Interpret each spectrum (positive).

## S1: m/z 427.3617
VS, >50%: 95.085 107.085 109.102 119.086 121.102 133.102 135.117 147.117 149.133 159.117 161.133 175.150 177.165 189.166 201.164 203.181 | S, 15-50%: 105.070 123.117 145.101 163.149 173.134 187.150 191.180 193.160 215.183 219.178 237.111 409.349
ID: Ion formula C29H47O2+; adduct and structure open. Confidence 1.00. It comes off at 431 s.
Fragment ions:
  m/z 95.085 C7H11+
  m/z 105.070 C8H9+
  m/z 107.085 C8H11+
  m/z 109.102 C8H13+
  m/z 119.086 C9H11+
  m/z 121.102 C9H13+
  m/z 123.117 C9H15+
  m/z 133.102 C10H13+
  m/z 135.117 C10H15+
  m/z 145.101 C11H13+
  m/z 147.117 C11H15+
  m/z 149.133 C11H17+
  m/z 159.117 C12H15+
  m/z 161.133 C12H17+
  m/z 163.149 C12H19+
  m/z 173.134 C13H17+
  m/z 177.165 C13H21+
  m/z 191.180 C14H23+
  m/z 193.160 C13H21O+
  m/z 201.164 C15H21+
  m/z 203.181 C15H23+
  m/z 409.349 C29H45O+ (H2O lost)

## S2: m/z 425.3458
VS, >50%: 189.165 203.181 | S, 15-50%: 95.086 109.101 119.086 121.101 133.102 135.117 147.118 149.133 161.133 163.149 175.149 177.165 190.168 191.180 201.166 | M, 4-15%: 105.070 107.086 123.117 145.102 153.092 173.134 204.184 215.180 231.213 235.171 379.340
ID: Ion formula C29H45O2+; adduct and structure open. Confidence 1.00. It comes off at 441 s.
Fragment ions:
  m/z 95.086 C7H11+
  m/z 105.070 C8H9+
  m/z 107.086 C8H11+
  m/z 109.101 C8H13+
  m/z 119.086 C9H11+
  m/z 121.101 C9H13+
  m/z 123.117 C9H15+
  m/z 133.102 C10H13+
  m/z 135.117 C10H15+
  m/z 145.102 C11H13+
  m/z 147.118 C11H15+
  m/z 149.133 C11H17+
  m/z 153.092 C9H13O2+
  m/z 161.133 C12H17+
  m/z 163.149 C12H19+
  m/z 173.134 C13H17+
  m/z 175.149 C13H19+
  m/z 177.165 C13H21+
  m/z 189.165 C14H21+
  m/z 191.180 C14H23+
  m/z 203.181 C15H23+
  m/z 215.180 C16H23+

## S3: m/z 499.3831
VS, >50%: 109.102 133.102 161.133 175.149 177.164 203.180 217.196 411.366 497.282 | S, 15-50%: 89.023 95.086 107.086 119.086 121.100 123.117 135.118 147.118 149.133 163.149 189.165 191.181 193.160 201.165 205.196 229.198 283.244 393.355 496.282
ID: Ion formula C32H51O4+; adduct and structure open. Confidence 0.98. It comes off at 479 s.
Fragment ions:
  m/z 89.023 C3H5O3+
  m/z 95.086 C7H11+
  m/z 107.086 C8H11+
  m/z 109.102 C8H13+
  m/z 119.086 C9H11+
  m/z 121.100 C9H13+
  m/z 123.117 C9H15+
  m/z 133.102 C10H13+
  m/z 135.118 C10H15+
  m/z 147.118 C11H15+
  m/z 149.133 C11H17+
  m/z 161.133 C12H17+
  m/z 163.149 C12H19+
  m/z 175.149 C13H19+
  m/z 177.164 C13H21+
  m/z 189.165 C14H21+
  m/z 191.181 C14H23+
  m/z 193.160 C13H21O+
  m/z 201.165 C15H21+
  m/z 203.180 C15H23+
  m/z 205.196 C15H25+
  m/z 217.196 C16H25+
  m/z 283.244 C21H31+

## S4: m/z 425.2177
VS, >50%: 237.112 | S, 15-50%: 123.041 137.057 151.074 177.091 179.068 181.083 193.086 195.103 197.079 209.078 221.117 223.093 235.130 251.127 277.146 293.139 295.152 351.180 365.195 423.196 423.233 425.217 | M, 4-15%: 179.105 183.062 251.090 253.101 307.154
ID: Ion C20H34NaO8+, likely [M+Na]+ of C20H34O8; structure open. Confidence 0.90. It comes off at 610 s.
Fragment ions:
  m/z 123.041 C5H8NaO2+
  m/z 137.057 C6H10NaO2+
  m/z 177.091 C11H13O2+
  m/z 183.062 C7H12NaO4+
  m/z 193.086 C11H13O3+
  m/z 195.103 C11H15O3+
  m/z 221.117 C13H17O3+
  m/z 223.093 C10H16NaO4+
  m/z 237.112 C13H17O4+ (C7H17NaO4 lost)
  m/z 251.090 C11H16NaO5+ (C9H18O3 lost)
  m/z 253.101 C11H18NaO5+ (C9H16O3 lost)
  m/z 425.217 C20H34NaO8+ (precursor)

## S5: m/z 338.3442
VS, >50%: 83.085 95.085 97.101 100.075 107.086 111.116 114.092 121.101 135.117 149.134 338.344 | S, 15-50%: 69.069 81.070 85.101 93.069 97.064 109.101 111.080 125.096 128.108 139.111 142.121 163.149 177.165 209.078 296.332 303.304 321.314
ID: FA 22:1 amide, C22H43NO, [M+H]+ (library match). (fatty acid amide). It comes off at 578 s.
Fragment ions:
  m/z 69.069 C5H9+
  m/z 81.070 C6H9+
  m/z 83.085 C6H11+
  m/z 85.101 C6H13+
  m/z 93.069 C7H9+
  m/z 95.085 C7H11+
  m/z 97.064 C6H9O+
  m/z 97.101 C7H13+
  m/z 100.075 C5H10NO+
  m/z 107.086 C8H11+
  m/z 109.101 C8H13+
  m/z 111.080 C7H11O+
  m/z 111.116 C8H15+
  m/z 114.092 C6H12NO+
  m/z 121.101 C9H13+
  m/z 125.096 C8H13O+
  m/z 128.108 C7H14NO+
  m/z 135.117 C10H15+
  m/z 139.111 C9H15O+ (C13H29N lost)
  m/z 142.121 C8H16NO+ (C14H28 lost)
  m/z 149.134 C11H17+ (C11H27NO lost)
  m/z 163.149 C12H19+ (C10H25NO lost)
  m/z 177.165 C13H21+ (C9H23NO lost)
  m/z 303.304 C22H39+ (H2O + NH3 lost)
  m/z 321.314 C22H41O+ (NH3 lost)
  m/z 338.344 C22H44NO+ (precursor)

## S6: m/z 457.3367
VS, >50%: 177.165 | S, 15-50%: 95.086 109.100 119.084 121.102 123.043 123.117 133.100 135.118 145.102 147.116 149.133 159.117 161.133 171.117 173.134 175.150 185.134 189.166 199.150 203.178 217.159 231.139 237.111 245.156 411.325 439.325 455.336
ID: Ion formula C29H45O4+; adduct and structure open. Confidence 0.99. It comes off at 430 s.
Fragment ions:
  m/z 95.086 C7H11+
  m/z 109.100 C8H13+
  m/z 119.084 C9H11+
  m/z 121.102 C9H13+
  m/z 123.043 C7H7O2+
  m/z 123.117 C9H15+
  m/z 133.100 C10H13+
  m/z 135.118 C10H15+
  m/z 145.102 C11H13+
  m/z 147.116 C11H15+
  m/z 149.133 C11H17+
  m/z 159.117 C12H15+
  m/z 161.133 C12H17+
  m/z 171.117 C13H15+
  m/z 173.134 C13H17+
  m/z 177.165 C13H21+
  m/z 185.134 C14H17+
  m/z 199.150 C15H19+
  m/z 203.178 C15H23+
  m/z 217.159 C15H21O+
  m/z 231.139 C15H19O2+
  m/z 237.111 C13H17O4+
  m/z 411.325 C28H43O2+ (CH2O2 lost)
Chance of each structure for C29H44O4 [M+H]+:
  CC(C)=CCCC1=C2C(CC3(C)C2CC(O)C2C4(C)CCC(O)C(C)C4CCC23C)OC1=O (0.10)
  other (0.90)

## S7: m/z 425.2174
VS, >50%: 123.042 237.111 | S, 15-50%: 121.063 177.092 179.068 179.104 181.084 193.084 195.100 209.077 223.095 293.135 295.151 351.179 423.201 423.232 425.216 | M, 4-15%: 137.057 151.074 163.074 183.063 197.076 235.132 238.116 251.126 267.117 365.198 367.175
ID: Ion C20H34NaO8+, likely [M+Na]+ of C20H34O8; structure open. Confidence 0.91. It comes off at 672 s.
Fragment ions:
  m/z 177.092 C11H13O2+
  m/z 179.104 C9H16NaO2+
  m/z 197.076 C8H14NaO4+
  m/z 209.077 C9H14NaO4+
  m/z 267.117 C12H20NaO5+ (C8H14O3 lost)
  m/z 293.135 C14H22NaO5+ (C6H12O3 lost)
  m/z 365.198 C20H29O6+ (H5NaO2 lost)
  m/z 425.216 C20H34NaO8+ (precursor)

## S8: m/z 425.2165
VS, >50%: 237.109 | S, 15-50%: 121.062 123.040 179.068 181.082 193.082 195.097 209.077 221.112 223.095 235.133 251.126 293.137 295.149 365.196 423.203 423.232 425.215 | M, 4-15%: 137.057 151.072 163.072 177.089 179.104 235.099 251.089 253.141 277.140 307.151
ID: Ion C20H34NaO8+, likely [M+Na]+ of C20H34O8; structure open. Confidence 0.90. It comes off at 704 s.
Fragment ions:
  m/z 121.062 C6H10NaO+
  m/z 123.040 C5H8NaO2+
  m/z 151.072 C7H12NaO2+
  m/z 163.072 C8H12NaO2+
  m/z 181.082 C8H14NaO3+
  m/z 193.082 C9H14NaO3+
  m/z 195.097 C9H16NaO3+
  m/z 209.077 C9H14NaO4+
  m/z 221.112 C11H18NaO3+
  m/z 235.133 C14H19O3+ (C6H15NaO5 lost)
  m/z 251.089 C11H16NaO5+ (C9H18O3 lost)
  m/z 277.140 C14H22NaO4+ (C6H12O4 lost)
  m/z 293.137 C14H22NaO5+ (C6H12O3 lost)
  m/z 295.149 C14H24NaO5+ (C6H10O3 lost)
  m/z 425.215 C20H34NaO8+ (precursor)

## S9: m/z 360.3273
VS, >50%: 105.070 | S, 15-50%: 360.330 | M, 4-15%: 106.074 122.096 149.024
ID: C16 0 N-Acyl 2-phenylethylamine, C24H41NO, [M+H]+, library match (level 2). SMILES CCCCCCCCCCCCCCCC(=O)NCCc1ccccc1 The spectrum does not place double bonds or branches. Compound class: Lipids and lipid-like molecules / Fatty Acyls. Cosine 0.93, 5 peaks. It comes off at 525 s.
Fragment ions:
  m/z 105.070 C8H9+
  m/z 122.096 C8H12N+

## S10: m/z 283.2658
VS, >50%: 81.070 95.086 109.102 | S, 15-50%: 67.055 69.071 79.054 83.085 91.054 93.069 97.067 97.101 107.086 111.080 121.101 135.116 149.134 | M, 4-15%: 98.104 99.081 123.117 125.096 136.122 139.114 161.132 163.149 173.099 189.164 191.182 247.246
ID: Level 3: C18H34O2 | [M+H]+ | FA 18:1 or isomer. It comes off at 428 s.
Fragment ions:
  m/z 67.055 C5H7+
  m/z 69.071 C5H9+
  m/z 79.054 C6H7+
  m/z 81.070 C6H9+
  m/z 83.085 C6H11+
  m/z 93.069 C7H9+ (C11H26O2 lost)
  m/z 95.086 C7H11+ (C11H24O2 lost)
  m/z 97.101 C7H13+ (C11H22O2 lost)
  m/z 99.081 C6H11O+ (C12H24O lost)
  m/z 107.086 C8H11+ (C10H24O2 lost)
  m/z 109.102 C8H13+ (C10H22O2 lost)
  m/z 111.080 C7H11O+ (C11H24O lost)
  m/z 121.101 C9H13+ (C9H22O2 lost)
  m/z 123.117 C9H15+ (C9H20O2 lost)
  m/z 125.096 C8H13O+ (C10H22O lost)
  m/z 135.116 C10H15+ (C8H20O2 lost)
  m/z 149.134 C11H17+ (C7H18O2 lost)

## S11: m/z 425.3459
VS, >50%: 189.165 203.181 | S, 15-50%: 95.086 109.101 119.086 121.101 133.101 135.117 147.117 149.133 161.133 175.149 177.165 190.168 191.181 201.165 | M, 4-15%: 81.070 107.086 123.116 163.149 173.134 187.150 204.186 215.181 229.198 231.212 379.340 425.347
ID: Ion formula C29H45O2+; adduct and structure open. Class: Prenol lipids. Confidence 1.00. It comes off at 439 s.
Fragment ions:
  m/z 81.070 C6H9+
  m/z 95.086 C7H11+
  m/z 107.086 C8H11+
  m/z 109.101 C8H13+
  m/z 119.086 C9H11+
  m/z 121.101 C9H13+
  m/z 123.116 C9H15+
  m/z 133.101 C10H13+
  m/z 135.117 C10H15+
  m/z 147.117 C11H15+
  m/z 149.133 C11H17+
  m/z 161.133 C12H17+
  m/z 163.149 C12H19+
  m/z 175.149 C13H19+
  m/z 177.165 C13H21+
  m/z 189.165 C14H21+
  m/z 191.181 C14H23+
  m/z 201.165 C15H21+
  m/z 215.181 C16H23+
  m/z 231.212 C17H27+ (C12H18O2 lost)

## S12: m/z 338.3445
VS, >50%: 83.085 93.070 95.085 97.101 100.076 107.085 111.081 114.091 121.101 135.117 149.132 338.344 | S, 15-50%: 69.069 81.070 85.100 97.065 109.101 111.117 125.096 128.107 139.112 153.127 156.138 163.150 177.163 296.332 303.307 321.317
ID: Lipid FA 22:1 amide (C22H43NO, [M+H]+), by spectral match. (fatty acid amide). It comes off at 545 s.
Fragment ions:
  m/z 69.069 C5H9+
  m/z 81.070 C6H9+
  m/z 83.085 C6H11+
  m/z 85.100 C6H13+
  m/z 93.070 C7H9+
  m/z 95.085 C7H11+
  m/z 97.065 C6H9O+
  m/z 97.101 C7H13+
  m/z 100.076 C5H10NO+
  m/z 107.085 C8H11+
  m/z 109.101 C8H13+
  m/z 111.081 C7H11O+
  m/z 111.117 C8H15+
  m/z 114.091 C6H12NO+
  m/z 121.101 C9H13+
  m/z 125.096 C8H13O+
  m/z 128.107 C7H14NO+
  m/z 135.117 C10H15+
  m/z 139.112 C9H15O+ (C13H29N lost)
  m/z 149.132 C11H17+ (C11H27NO lost)
  m/z 153.127 C10H17O+ (C12H27N lost)
  m/z 156.138 C9H18NO+ (C13H26 lost)
  m/z 177.163 C13H21+ (C9H23NO lost)
  m/z 321.317 C22H41O+ (NH3 lost)
  m/z 338.344 C22H44NO+ (precursor)

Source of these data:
Sample origin: Ceratotherium simum simum
Acquired on: maXis
Preparation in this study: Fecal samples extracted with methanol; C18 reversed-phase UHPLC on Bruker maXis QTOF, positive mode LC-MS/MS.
Study design: Untargeted LC-MS/MS metabolomics of rhinoceros fecal extracts from a zoo, collected across many animals and time points. The design includes blanks, pooled QC, spiked QC and standard mixes.
Method: C18 UHPLC, Bruker maXis QTOF, positive mode
Extract: methanol
Material: feces
Study: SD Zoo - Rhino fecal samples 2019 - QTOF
Tags: rhino, transition, fecal metabolome
